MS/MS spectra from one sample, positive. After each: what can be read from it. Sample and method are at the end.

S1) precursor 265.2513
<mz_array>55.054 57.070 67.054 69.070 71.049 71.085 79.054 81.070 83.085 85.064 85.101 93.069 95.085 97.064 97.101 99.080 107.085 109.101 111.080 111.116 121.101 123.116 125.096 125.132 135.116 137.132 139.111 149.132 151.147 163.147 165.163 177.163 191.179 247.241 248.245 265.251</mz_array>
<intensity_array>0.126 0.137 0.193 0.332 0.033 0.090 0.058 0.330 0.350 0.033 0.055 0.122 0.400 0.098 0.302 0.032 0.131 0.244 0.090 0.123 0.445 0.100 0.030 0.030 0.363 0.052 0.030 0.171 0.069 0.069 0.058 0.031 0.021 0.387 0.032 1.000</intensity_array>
<assignment>"C4H7+" "C4H9+" "C5H7+ (loss of C13H26O)" "C5H9+ (loss of C13H24O)" "C4H7O+ (loss of C14H26)" "C5H11+ (loss of C13H22O)" "C6H7+ (loss of C12H26O)" "C6H9+ (loss of C12H24O)" "C6H11+ (loss of C12H22O)" "C5H9O+ (loss of C13H24)" "C6H13+ (loss of C12H20O)" "C7H9+ (loss of C11H24O)" "C7H11+ (loss of C11H22O)" "C6H9O+ (loss of C12H24)" "C7H13+ (loss of C11H20O)" "C6H11O+ (loss of C12H22)" "C8H11+ (loss of C10H22O)" "C8H13+ (loss of C10H20O)" "C7H11O+ (loss of C11H22)" "C8H15+ (loss of C10H18O)" "" "C9H15+ (loss of C9H18O)" "C8H13O+ (loss of C10H20)" "C9H17+ (loss of C9H16O)" "C10H15+ (loss of C8H18O)" "C10H17+ (loss of C8H16O)" "C9H15O+ (loss of C9H18)" "C11H17+ (loss of C7H16O)" "C11H19+ (loss of C7H14O)" "C12H19+ (loss of C6H14O)" "C12H21+ (loss of C6H12O)" "C13H21+ (loss of C5H12O)" "C14H23+ (loss of C4H10O)" "C18H31+ (loss of H2O)" "" "C18H33O+ (precursor)"</assignment>
Interpretation: Ion formula C18H33O+; adduct and structure open. Likely class: Fatty Acyls. Elutes at 6.4 min.

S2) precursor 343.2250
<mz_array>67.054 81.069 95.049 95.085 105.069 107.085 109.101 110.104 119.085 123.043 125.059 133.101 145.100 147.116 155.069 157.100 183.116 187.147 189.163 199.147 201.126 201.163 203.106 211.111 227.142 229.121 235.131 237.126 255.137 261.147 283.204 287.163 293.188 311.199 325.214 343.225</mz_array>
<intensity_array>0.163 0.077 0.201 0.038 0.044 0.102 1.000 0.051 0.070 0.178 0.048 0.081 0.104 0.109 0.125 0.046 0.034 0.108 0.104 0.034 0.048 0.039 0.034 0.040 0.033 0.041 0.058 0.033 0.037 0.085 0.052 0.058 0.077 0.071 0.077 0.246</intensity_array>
<assignment>"C5H7+" "C6H9+" "C6H7O+" "" "C8H9+" "C8H11+" "C8H13+" "" "C9H11+" "C7H7O2+" "C7H9O2+" "C10H13+" "C11H13+ (loss of C11H18O3)" "C11H15+ (loss of C11H16O3)" "C8H11O3+ (loss of C14H20)" "C12H13+ (loss of C10H18O3)" "" "C14H19+ (loss of C8H12O3)" "C14H21+ (loss of C8H10O3)" "" "C14H17O+ (loss of C8H14O2)" "" "" "C15H15O+ (loss of C7H16O2)" "" "C15H17O2+ (loss of C7H14O)" "" "" "" "C16H21O3+ (loss of C6H10)" "" "C18H23O3+ (loss of C4H8)" "C21H25O+ (loss of CH6O2)" "C21H27O2+ (loss of CH4O)" "C22H29O2+ (loss of H2O)" "C22H31O3+ (precursor)"</assignment>
Interpretation: Ion formula C22H31O3+; adduct and structure open. Likely class: Prenol lipids. Elutes at 6.4 min.

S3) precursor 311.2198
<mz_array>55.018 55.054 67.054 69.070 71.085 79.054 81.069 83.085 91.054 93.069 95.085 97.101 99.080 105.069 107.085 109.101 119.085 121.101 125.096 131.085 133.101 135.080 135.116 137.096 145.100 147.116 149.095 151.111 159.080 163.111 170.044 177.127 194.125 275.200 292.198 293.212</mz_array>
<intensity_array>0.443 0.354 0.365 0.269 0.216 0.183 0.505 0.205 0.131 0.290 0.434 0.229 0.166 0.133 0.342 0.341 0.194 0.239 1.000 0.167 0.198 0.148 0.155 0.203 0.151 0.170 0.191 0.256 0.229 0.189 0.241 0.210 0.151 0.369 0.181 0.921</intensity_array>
<assignment>"C3H3O+" "C4H7+" "C5H7+" "C5H9+" "C5H11+" "C6H7+" "C6H9+" "C6H11+" "C7H7+" "C7H9+" "C7H11+" "C7H13+" "C6H11O+" "C8H9+" "C8H11+" "C8H13+" "C9H11+ (loss of C9H20O4)" "" "C8H13O+ (loss of C10H18O3)" "C10H11+ (loss of C8H20O4)" "C10H13+ (loss of C8H18O4)" "C9H11O+ (loss of C9H20O3)" "C10H15+ (loss of C8H16O4)" "C9H13O+ (loss of C9H18O3)" "C11H13+ (loss of C7H18O4)" "C11H15+ (loss of C7H16O4)" "C10H13O+ (loss of C8H18O3)" "C10H15O+ (loss of C8H16O3)" "C11H11O+ (loss of C7H20O3)" "C11H15O+ (loss of C7H16O3)" "" "C12H17O+ (loss of C6H14O3)" "" "C18H27O2+ (loss of 2 H2O)" "" ""</assignment>
Interpretation: Ion formula C18H31O4+; adduct and structure open. Elutes at 6.4 min.

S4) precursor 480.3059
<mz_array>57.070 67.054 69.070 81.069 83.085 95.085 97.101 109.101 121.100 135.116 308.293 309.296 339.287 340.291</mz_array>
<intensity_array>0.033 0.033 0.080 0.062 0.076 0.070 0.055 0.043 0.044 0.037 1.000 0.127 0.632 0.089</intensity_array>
<assignment>"" "" "C5H9+" "C6H9+" "C6H11+" "C7H11+" "C7H13+" "C8H13+" "" "" "C20H38NO+ (loss of C3H9O6P)" "" "C21H39O3+ (loss of C2H8NO4P)" ""</assignment>
Interpretation: Level 3: LPE 18:1 | C23H46NO7P | [M+H]+. Elutes at 6.4 min.

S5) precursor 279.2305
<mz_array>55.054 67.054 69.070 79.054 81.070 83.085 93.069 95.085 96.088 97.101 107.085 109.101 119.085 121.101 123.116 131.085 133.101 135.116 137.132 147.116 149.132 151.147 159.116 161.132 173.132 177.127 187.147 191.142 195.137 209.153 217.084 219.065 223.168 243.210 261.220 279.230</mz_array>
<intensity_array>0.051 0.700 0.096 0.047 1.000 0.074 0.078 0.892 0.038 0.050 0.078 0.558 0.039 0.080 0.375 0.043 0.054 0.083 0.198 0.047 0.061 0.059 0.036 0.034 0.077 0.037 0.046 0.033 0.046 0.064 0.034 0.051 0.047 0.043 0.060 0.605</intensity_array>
<assignment>"C4H7+" "C5H7+" "C5H9+" "C6H7+" "C6H9+ (loss of C12H22O2)" "C6H11+ (loss of C12H20O2)" "C7H9+ (loss of C11H22O2)" "C7H11+ (loss of C11H20O2)" "" "C7H13+ (loss of C11H18O2)" "C8H11+ (loss of C10H20O2)" "C8H13+ (loss of C10H18O2)" "" "" "C9H15+ (loss of C9H16O2)" "C10H11+ (loss of C8H20O2)" "C10H13+ (loss of C8H18O2)" "C10H15+ (loss of C8H16O2)" "C10H17+ (loss of C8H14O2)" "C11H15+ (loss of C7H16O2)" "C11H17+ (loss of C7H14O2)" "C11H19+ (loss of C7H12O2)" "" "" "" "" "" "" "C12H19O2+ (loss of C6H12)" "C13H21O2+ (loss of C5H10)" "" "" "C14H23O2+ (loss of C4H8)" "C18H27+ (loss of 2 H2O)" "C18H29O+ (loss of H2O)" "C18H31O2+ (precursor)"</assignment>
Interpretation: Ion formula C18H31O2+; adduct and structure open. Likely class: Fatty Acyls. Elutes at 6.5 min.

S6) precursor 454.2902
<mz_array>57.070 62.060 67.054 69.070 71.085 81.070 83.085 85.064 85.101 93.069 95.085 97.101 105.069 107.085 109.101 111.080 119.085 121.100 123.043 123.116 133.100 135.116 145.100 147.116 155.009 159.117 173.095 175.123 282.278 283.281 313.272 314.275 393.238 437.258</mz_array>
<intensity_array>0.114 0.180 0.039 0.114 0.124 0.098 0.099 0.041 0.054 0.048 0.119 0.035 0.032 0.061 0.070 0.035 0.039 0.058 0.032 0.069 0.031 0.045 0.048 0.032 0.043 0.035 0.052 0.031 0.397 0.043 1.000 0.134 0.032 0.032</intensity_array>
<assignment>"C4H9+" "C2H8NO+" "" "C5H9+" "C5H11+" "C6H9+" "C6H11+" "C5H9O+" "C6H13+" "C7H9+" "C7H11+" "" "" "C8H11+" "C8H13+" "" "" "" "" "C9H15+" "" "C10H15+" "C11H13+" "" "C3H8O5P+" "" "C12H13O+" "" "C18H36NO+ (loss of C3H9O6P)" "" "C19H37O3+ (loss of C2H8NO4P)" "" "" ""</assignment>
Interpretation: [M+H]+ of LPE 16:0, C21H44NO7P (rule-based lipid annotation). The spectrum gives chain length, not branching or attachment site. Elutes at 6.5 min.

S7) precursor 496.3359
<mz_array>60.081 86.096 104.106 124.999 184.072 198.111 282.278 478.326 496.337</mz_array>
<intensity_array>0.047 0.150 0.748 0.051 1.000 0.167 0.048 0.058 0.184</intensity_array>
<assignment>"C3H10N+" "C5H12N+" "C5H14NO+" "C2H6O4P+" "C5H15NO4P+" "C10H16NO3+" "C18H36NO+" "C24H49NO6P+ (loss of H2O)" "C24H51NO7P+ (precursor)"</assignment>
Interpretation: Fragments are those of a lysophosphatidylcholine. Mass fits LPC 16:0, C24H50NO7P, as [M+H]+. Elutes at 6.5 min.

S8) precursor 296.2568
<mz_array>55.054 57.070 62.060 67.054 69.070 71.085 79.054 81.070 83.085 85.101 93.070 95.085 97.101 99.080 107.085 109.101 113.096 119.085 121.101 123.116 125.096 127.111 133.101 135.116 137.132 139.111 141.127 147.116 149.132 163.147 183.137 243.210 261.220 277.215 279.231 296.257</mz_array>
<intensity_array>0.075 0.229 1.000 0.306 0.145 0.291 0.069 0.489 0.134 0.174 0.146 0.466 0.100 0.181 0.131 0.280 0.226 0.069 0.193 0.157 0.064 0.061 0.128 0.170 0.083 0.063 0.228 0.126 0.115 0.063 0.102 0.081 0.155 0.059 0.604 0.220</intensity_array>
<assignment>"C4H7+" "C4H9+" "C2H8NO+" "C5H7+" "C5H9+" "C5H11+" "C6H7+" "C6H9+" "C6H11+" "C6H13+" "C7H9+" "C7H11+" "C7H13+ (loss of C11H21NO2)" "C6H11O+ (loss of C12H23NO)" "C8H11+ (loss of C10H23NO2)" "C8H13+ (loss of C10H21NO2)" "C7H13O+ (loss of C11H21NO)" "C9H11+ (loss of C9H23NO2)" "" "C9H15+ (loss of C9H19NO2)" "C8H13O+ (loss of C10H21NO)" "C8H15O+ (loss of C10H19NO)" "C10H13+ (loss of C8H21NO2)" "C10H15+ (loss of C8H19NO2)" "C10H17+ (loss of C8H17NO2)" "C9H15O+ (loss of C9H19NO)" "C9H17O+ (loss of C9H17NO)" "C11H15+ (loss of C7H19NO2)" "C11H17+ (loss of C7H17NO2)" "C12H19+ (loss of C6H15NO2)" "C11H19O2+ (loss of C7H15N)" "C18H27+ (loss of 2 H2O + NH3)" "C18H29O+ (loss of H2O + NH3)" "" "C18H31O2+ (loss of NH3)" "C18H34NO2+ (precursor)"</assignment>
Interpretation: [M+H]+ of NAE 16:2, C18H33NO2 (rule-based lipid annotation). Double-bond position and branching are not determined. Elutes at 6.5 min.

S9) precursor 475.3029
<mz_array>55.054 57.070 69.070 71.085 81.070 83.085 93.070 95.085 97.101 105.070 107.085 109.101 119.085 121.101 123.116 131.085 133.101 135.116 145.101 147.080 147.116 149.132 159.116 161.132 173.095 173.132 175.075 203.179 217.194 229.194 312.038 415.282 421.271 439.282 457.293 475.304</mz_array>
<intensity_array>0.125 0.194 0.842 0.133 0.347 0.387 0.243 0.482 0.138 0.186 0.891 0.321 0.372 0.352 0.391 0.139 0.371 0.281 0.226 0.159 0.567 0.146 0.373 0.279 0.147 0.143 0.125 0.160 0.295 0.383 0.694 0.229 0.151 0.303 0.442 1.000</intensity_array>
<assignment>"C4H7+" "C4H9+" "C5H9+" "C5H11+" "C6H9+" "C6H11+" "C7H9+" "C7H11+" "C7H13+" "C8H9+" "C8H11+" "C8H13+" "C9H11+" "" "C9H15+" "C10H11+" "C10H13+" "C10H15+" "C11H13+" "C10H11O+" "C11H15+" "C11H17+" "C12H15+" "C12H17+" "C12H13O+" "C13H17+" "C11H11O2+" "C15H23+" "C16H25+" "C17H25+" "" "C26H39O4+ (loss of C2H4O2)" "" "C28H39O4+ (loss of 2 H2O)" "C28H41O5+ (loss of H2O)" "C28H43O6+ (precursor)"</assignment>
Interpretation: Ion formula C28H43O6+; adduct and structure open. Elutes at 6.5 min.

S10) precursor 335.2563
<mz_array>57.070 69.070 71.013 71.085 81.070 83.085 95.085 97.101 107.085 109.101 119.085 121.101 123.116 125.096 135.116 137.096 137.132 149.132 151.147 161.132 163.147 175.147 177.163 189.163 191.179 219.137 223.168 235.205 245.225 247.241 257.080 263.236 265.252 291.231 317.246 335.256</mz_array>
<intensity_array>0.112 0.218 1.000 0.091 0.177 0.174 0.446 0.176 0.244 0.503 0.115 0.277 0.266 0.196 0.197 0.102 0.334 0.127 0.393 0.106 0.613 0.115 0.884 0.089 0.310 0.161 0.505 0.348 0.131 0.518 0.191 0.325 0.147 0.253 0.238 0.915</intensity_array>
<assignment>"C4H9+" "C5H9+" "C3H3O2+" "C5H11+" "C6H9+" "C6H11+" "C7H11+" "C7H13+" "C8H11+" "C8H13+" "C9H11+" "" "C9H15+" "C8H13O+" "C10H15+" "C9H13O+ (loss of C12H22O2)" "C10H17+ (loss of C11H18O3)" "C11H17+ (loss of C10H18O3)" "C11H19+ (loss of C10H16O3)" "C12H17+ (loss of C9H18O3)" "C12H19+ (loss of C9H16O3)" "C13H19+ (loss of C8H16O3)" "C13H21+ (loss of C8H14O3)" "C14H21+ (loss of C7H14O3)" "C14H23+ (loss of C7H12O3)" "C14H19O2+ (loss of C7H16O)" "C14H23O2+ (loss of C7H12O)" "C16H27O+ (loss of C5H8O2)" "C18H29+ (loss of C3H6O3)" "C18H31+ (loss of C3H4O3)" "" "C18H31O+ (loss of C3H4O2)" "C18H33O+ (loss of C3H2O2)" "C19H31O2+ (loss of C2H4O)" "C21H33O2+ (loss of H2O)" "C21H35O3+ (precursor)"</assignment>
Interpretation: Ion formula C21H35O3+; adduct and structure open. Elutes at 6.5 min.

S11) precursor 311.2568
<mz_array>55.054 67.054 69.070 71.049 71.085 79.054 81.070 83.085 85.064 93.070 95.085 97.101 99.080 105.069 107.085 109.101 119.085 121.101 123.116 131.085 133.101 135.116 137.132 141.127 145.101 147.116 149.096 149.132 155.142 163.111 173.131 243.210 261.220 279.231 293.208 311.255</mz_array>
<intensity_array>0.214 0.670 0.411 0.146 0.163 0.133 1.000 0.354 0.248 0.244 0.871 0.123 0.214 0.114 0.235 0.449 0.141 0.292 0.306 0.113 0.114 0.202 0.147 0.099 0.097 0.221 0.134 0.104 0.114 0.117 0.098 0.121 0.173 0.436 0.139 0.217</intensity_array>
<assignment>"C4H7+" "C5H7+" "C5H9+" "C4H7O+" "C5H11+" "C6H7+" "C6H9+" "C6H11+" "C5H9O+" "C7H9+" "C7H11+" "C7H13+" "C6H11O+" "C8H9+" "C8H11+" "C8H13+" "C9H11+ (loss of C10H24O3)" "" "C9H15+ (loss of C10H20O3)" "C10H11+ (loss of C9H24O3)" "C10H13+ (loss of C9H22O3)" "C10H15+ (loss of C9H20O3)" "C10H17+ (loss of C9H18O3)" "C9H17O+ (loss of C10H18O2)" "C11H13+ (loss of C8H22O3)" "C11H15+ (loss of C8H20O3)" "C10H13O+ (loss of C9H22O2)" "C11H17+ (loss of C8H18O3)" "C10H19O+ (loss of C9H16O2)" "C11H15O+ (loss of C8H20O2)" "" "C18H27+ (loss of CH8O3)" "C18H29O+ (loss of CH6O2)" "C18H31O2+ (loss of CH4O)" "" "C19H35O3+ (precursor)"</assignment>
Interpretation: Ion formula C19H35O3+; adduct and structure open. Elutes at 6.5 min.

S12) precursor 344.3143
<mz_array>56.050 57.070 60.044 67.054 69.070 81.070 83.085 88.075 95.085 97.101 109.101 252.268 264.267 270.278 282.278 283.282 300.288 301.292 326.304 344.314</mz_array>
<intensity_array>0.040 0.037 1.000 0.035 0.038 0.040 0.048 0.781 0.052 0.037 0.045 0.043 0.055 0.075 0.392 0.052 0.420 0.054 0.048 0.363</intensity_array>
<assignment>"C3H6N+" "" "C2H6NO+" "" "" "C6H9+" "C6H11+" "C4H10NO+" "C7H11+" "" "C8H13+" "C17H34N+ (loss of C3H8O3)" "C18H34N+ (loss of C2H8O3)" "C17H36NO+ (loss of C3H6O2)" "C18H36NO+ (loss of C2H6O2)" "" "C18H38NO2+ (loss of C2H4O)" "" "C20H40NO2+ (loss of H2O)" "C20H42NO3+ (precursor)"</assignment>
Interpretation: Likely formula C20H41NO3 ([M+H]+, ion C20H42NO3+). Elutes at 6.5 min.
Chance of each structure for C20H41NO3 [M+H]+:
- 4-(hydroxymethyl)-2-methyl-6-tetradecyl-1,3-oxazinan-5-ol, CCCCCCCCCCCCCCC1OC(C)NC(CO)C1O (0.39)
- none of these (0.61)

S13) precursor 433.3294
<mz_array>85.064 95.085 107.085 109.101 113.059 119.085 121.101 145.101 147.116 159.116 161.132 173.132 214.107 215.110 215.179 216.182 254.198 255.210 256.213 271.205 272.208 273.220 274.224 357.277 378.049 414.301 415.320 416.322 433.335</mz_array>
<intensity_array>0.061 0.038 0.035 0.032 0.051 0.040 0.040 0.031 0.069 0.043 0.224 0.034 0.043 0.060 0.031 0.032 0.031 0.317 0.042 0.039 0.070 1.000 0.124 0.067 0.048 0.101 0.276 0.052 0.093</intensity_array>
<assignment>"C5H9O+" "" "" "" "C6H9O2+" "" "" "" "C11H15+" "C12H15+" "C12H17+" "" "" "" "" "" "" "C19H27+ (loss of C8H18O4)" "" "" "" "C19H29O+ (loss of C8H16O3)" "" "C24H37O2+ (loss of C3H8O2)" "" "" "C27H43O3+ (loss of H2O)" "" "C27H45O4+ (precursor)"</assignment>
Interpretation: Ion formula C27H45O4+; adduct and structure open. Elutes at 6.5 min.

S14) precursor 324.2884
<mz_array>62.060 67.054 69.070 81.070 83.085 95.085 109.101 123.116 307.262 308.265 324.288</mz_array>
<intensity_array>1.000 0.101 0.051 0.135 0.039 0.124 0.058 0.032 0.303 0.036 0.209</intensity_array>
<assignment>"C2H8NO+" "C5H7+" "C5H9+" "C6H9+" "" "C7H11+" "C8H13+" "" "C20H35O2+ (loss of NH3)" "" "C20H38NO2+ (precursor)"</assignment>
Interpretation: [M+H]+ of NAE 18:2, C20H37NO2. Elutes at 6.6 min.

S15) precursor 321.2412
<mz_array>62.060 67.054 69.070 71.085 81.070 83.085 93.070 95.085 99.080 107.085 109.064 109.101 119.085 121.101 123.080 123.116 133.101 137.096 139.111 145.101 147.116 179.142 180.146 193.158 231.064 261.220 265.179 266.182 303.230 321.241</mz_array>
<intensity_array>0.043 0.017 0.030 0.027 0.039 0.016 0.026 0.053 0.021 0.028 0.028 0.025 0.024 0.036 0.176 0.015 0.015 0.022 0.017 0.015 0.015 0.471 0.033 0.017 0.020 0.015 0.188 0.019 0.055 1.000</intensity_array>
<assignment>"" "" "C5H9+" "C5H11+" "C6H9+" "" "C7H9+" "C7H11+" "C6H11O+" "C8H11+" "C7H9O+" "C8H13+" "C9H11+" "" "C8H11O+ (loss of C12H22O2)" "" "" "C9H13O+ (loss of C11H20O2)" "" "" "" "C12H19O+ (loss of C8H14O2)" "" "" "" "" "C16H25O3+ (loss of C4H8)" "" "C20H31O2+ (loss of H2O)" "C20H33O3+ (precursor)"</assignment>
Interpretation: Ion formula C20H33O3+; adduct and structure open. Elutes at 6.6 min.

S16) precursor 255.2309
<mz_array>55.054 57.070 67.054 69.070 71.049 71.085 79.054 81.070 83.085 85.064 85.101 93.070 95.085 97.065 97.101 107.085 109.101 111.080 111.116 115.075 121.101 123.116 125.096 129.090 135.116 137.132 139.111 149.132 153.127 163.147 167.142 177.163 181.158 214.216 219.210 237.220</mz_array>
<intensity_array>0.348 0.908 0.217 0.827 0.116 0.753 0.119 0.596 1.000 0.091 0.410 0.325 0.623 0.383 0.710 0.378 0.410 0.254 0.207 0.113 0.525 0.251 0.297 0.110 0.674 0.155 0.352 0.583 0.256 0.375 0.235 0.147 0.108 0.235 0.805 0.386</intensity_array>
<assignment>"C4H7+" "C4H9+ (loss of C12H22O2)" "C5H7+ (loss of C11H24O2)" "C5H9+ (loss of C11H22O2)" "C4H7O+ (loss of C12H24O)" "C5H11+ (loss of C11H20O2)" "C6H7+ (loss of C10H24O2)" "C6H9+ (loss of C10H22O2)" "C6H11+ (loss of C10H20O2)" "C5H9O+ (loss of C11H22O)" "C6H13+ (loss of C10H18O2)" "C7H9+ (loss of C9H22O2)" "C7H11+ (loss of C9H20O2)" "C6H9O+ (loss of C10H22O)" "C7H13+ (loss of C9H18O2)" "C8H11+ (loss of C8H20O2)" "C8H13+ (loss of C8H18O2)" "C7H11O+ (loss of C9H20O)" "C8H15+ (loss of C8H16O2)" "C6H11O2+ (loss of C10H20)" "" "C9H15+ (loss of C7H16O2)" "C8H13O+ (loss of C8H18O)" "C7H13O2+ (loss of C9H18)" "C10H15+ (loss of C6H16O2)" "C10H17+ (loss of C6H14O2)" "C9H15O+ (loss of C7H16O)" "" "C10H17O+ (loss of C6H14O)" "" "C11H19O+ (loss of C5H12O)" "C13H21+ (loss of C3H10O2)" "C12H21O+ (loss of C4H10O)" "" "C16H27+ (loss of 2 H2O)" "C16H29O+ (loss of H2O)"</assignment>
Interpretation: Ion formula C16H31O2+; adduct and structure open. Likely class: Fatty Acyls. Elutes at 6.6 min.

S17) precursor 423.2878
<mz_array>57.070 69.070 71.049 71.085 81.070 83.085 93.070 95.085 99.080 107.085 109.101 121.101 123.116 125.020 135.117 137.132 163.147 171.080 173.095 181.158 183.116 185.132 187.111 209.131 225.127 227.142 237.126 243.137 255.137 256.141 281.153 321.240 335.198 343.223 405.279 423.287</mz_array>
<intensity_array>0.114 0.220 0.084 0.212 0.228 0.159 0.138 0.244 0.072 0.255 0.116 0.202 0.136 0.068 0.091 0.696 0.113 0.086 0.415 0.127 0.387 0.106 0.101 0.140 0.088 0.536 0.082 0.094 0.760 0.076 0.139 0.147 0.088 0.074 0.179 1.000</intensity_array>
<assignment>"C4H9+" "C5H9+" "C4H7O+" "C5H11+" "C6H9+" "C6H11+" "C7H9+" "C7H11+" "C6H11O+" "C8H11+" "C8H13+" "" "C9H15+" "" "C10H15+" "C10H17+" "C12H19+" "C12H11O+" "C12H13O+" "C12H21O+" "C14H15+" "C14H17+" "C13H15O+" "C16H17+" "C16H17O+ (loss of C12H22O2)" "C16H19O+ (loss of C12H20O2)" "C17H17O+ (loss of C11H22O2)" "C16H19O2+ (loss of C12H20O)" "C17H19O2+ (loss of C11H20O)" "" "C19H21O2+ (loss of C9H18O)" "" "" "" "C28H37O2+ (loss of H2O)" "C28H39O3+ (precursor)"</assignment>
Interpretation: Ion formula C28H39O3+; adduct and structure open. Elutes at 6.6 min.

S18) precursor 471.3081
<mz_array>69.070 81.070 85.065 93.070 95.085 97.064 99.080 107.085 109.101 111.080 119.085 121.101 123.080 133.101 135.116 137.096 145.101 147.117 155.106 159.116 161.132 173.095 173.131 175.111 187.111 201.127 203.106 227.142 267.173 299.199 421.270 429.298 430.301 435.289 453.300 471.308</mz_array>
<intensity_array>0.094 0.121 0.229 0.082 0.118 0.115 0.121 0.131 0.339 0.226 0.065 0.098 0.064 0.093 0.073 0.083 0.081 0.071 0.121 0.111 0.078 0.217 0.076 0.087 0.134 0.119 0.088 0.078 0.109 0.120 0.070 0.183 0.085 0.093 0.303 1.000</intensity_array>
<assignment>"C5H9+" "C6H9+" "C5H9O+" "C7H9+" "C7H11+" "C6H9O+" "C6H11O+" "C8H11+" "C8H13+" "C7H11O+" "C9H11+" "" "C8H11O+" "C10H13+" "C10H15+" "C9H13O+" "C11H13+" "C11H15+" "C9H15O2+" "C12H15+" "C12H17+" "C12H13O+" "C13H17+" "C12H15O+" "C13H15O+" "C14H17O+" "C13H15O2+" "C16H19O+" "C19H23O+" "C20H27O2+ (loss of C9H16O3)" "" "C27H41O4+ (loss of C2H2O)" "" "C29H39O3+ (loss of 2 H2O)" "C29H41O4+ (loss of H2O)" "C29H43O5+ (precursor)"</assignment>
Interpretation: Ion formula C29H43O5+; adduct and structure open. Elutes at 6.6 min.

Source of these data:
Organism or sample type: Alternaria
MS platform: Q Exactive
Study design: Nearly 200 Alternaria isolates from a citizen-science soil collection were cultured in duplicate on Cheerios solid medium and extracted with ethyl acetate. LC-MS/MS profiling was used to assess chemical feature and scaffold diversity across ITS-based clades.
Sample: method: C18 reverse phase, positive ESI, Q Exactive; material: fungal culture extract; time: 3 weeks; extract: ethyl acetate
Data set: Chemical and Genetic Fungal Diversity
